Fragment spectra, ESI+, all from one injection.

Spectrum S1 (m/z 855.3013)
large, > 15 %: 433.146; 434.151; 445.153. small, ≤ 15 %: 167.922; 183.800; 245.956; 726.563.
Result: Unassigned. It comes off at 76 s.

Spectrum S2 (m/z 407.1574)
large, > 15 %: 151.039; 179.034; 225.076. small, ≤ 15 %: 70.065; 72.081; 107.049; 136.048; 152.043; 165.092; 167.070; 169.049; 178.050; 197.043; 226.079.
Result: No confident match or formula. It comes off at 73 s.

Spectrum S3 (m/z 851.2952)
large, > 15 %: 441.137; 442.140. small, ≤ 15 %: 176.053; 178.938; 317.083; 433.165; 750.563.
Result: Unassigned. It comes off at 75 s.

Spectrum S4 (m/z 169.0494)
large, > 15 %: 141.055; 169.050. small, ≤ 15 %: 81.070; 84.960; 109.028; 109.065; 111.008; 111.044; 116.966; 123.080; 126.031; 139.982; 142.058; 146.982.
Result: Ion formula C8H9O4+; adduct and structure open. Class: Organooxygen compounds. It comes off at 76 s.
Annotated peaks: 169.050 precursor | 141.055 C7H9O3+ (CO lost) | 126.031 C6H6O3+• | 111.008 C5H3O3+ (C3H6O lost)

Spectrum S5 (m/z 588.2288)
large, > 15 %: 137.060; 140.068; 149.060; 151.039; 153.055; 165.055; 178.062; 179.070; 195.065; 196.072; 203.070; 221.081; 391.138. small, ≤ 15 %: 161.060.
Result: Likely formula C26H34O14 ([M+NH4]+, ion C26H38NO14+). It comes off at 76 s.
Annotated peaks: 391.138 C20H23O8+ (C6H15NO6 lost) | 221.081 C12H13O4+ | 203.070 C12H11O3+ | 196.072 C10H12O4+• | 195.065 C10H11O4+ | 179.070 C10H11O3+ | 178.062 C10H10O3+• | 165.055 C9H9O3+ | 161.060 C10H9O2+ | 153.055 C8H9O3+ | 151.039 C8H7O3+ | 149.060 C9H9O2+ | 137.060 C8H9O2+
Possible structures for C26H34O14 [M+NH4]+ (probability): COc1cc(C(O)C(O)CO)ccc1OC(CO)C(=O)c1ccc(OC2OC(CO)C(O)C(O)C2O)c(OC)c1 (in silico) (13%) | something else (87%)

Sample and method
Species: Mus musculus
Acquired on: Q Exactive
Sample: strain: C57BL/6N; material: feces; method: C18 UHPLC, Q Exactive, positive mode
Project: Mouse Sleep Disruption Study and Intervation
